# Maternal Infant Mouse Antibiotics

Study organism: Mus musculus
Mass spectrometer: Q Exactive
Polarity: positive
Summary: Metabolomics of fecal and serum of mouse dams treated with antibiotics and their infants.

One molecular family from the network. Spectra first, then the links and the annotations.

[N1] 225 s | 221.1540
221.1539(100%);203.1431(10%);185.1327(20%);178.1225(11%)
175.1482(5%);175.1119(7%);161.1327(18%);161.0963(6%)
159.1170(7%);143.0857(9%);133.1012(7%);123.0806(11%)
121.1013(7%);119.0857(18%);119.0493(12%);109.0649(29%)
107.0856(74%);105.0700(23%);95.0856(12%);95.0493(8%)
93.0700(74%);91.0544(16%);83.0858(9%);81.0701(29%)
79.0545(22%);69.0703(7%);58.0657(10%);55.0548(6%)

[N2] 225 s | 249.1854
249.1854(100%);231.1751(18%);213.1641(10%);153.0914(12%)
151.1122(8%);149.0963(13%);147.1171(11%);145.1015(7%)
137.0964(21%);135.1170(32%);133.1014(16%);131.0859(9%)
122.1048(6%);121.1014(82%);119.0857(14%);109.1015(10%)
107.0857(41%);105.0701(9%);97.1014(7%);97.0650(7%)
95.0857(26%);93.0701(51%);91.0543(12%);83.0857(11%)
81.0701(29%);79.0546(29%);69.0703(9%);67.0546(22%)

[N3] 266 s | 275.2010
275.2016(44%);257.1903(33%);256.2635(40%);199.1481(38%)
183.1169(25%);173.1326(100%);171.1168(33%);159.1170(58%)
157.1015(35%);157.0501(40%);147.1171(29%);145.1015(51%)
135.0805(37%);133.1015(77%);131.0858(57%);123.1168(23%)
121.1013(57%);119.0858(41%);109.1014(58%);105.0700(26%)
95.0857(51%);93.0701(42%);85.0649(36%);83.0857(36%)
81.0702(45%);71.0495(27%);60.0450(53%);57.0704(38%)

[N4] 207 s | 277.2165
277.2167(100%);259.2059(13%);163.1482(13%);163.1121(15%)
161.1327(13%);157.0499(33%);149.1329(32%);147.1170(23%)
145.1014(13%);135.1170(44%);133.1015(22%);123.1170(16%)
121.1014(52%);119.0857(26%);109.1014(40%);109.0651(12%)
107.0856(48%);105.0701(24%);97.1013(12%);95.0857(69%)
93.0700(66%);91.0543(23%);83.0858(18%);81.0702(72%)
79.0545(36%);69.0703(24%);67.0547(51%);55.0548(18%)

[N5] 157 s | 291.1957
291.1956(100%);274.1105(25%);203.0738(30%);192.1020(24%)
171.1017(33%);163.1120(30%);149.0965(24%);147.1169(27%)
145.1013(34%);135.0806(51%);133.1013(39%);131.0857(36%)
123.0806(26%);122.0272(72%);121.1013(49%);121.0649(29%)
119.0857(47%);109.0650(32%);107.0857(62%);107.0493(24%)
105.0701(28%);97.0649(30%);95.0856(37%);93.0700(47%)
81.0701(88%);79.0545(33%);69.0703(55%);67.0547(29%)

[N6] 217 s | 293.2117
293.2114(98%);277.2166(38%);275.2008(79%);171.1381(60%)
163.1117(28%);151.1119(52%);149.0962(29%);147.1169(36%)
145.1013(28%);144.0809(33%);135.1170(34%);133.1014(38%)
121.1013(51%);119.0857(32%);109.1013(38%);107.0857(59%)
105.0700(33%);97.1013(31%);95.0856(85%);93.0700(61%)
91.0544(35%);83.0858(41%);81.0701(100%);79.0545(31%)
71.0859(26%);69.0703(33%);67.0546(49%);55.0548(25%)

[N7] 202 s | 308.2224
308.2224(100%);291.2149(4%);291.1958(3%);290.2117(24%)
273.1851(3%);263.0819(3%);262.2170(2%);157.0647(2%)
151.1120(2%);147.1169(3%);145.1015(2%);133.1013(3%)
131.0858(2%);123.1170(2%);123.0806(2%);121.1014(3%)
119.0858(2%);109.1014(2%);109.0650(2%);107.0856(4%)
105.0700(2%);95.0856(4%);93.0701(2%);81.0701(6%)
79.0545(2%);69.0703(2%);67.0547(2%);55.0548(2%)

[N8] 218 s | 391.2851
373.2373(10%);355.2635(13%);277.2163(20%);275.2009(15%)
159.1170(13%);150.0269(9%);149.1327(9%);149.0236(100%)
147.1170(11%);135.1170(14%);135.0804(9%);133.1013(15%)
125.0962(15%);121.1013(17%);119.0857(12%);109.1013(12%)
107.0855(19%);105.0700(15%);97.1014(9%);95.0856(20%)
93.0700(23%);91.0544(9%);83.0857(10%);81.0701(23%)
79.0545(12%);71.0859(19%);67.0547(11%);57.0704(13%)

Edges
N2 to N4: +28.0311, +C2H4
N4 to N6: +15.9952, +O
N4 to N8: +114.0686, +C6H10O2
N4 to N5: +13.9792, +O -H2
N3 to N4: +2.0155, +H2
N1 to N2: +28.0313, +C2H4
N6 to N7: +15.0107, +HN

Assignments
N4: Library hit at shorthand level: FA 18:4 | C18H28O2 | [M+H]+. Double-bond position and branching are not determined.
N2: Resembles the [M+H-H2O]+ spectrum of FA 18:3;O (m/z 277.2162); the precursor differs by -C2H4. Ion formula C16H25O2+. The scaffold is a hypothesis.
N6: The ion is C18H29O3+. Class: Fatty Acyls. Confidence 1.00.
N8: The ion is C24H39O4+.
N5: The ion is C18H27O3+. Confidence 1.00.
N3: Fragment formulas: 173.1326 C13H17+, 159.1170 C12H15+, 133.1015 C10H13+, 109.1014 C8H13+. The ion is C18H27O2+. Confidence 1.00.
N1: The ion is C14H21O2+. Confidence 1.00.
N7: The ion is C18H30NO3+.
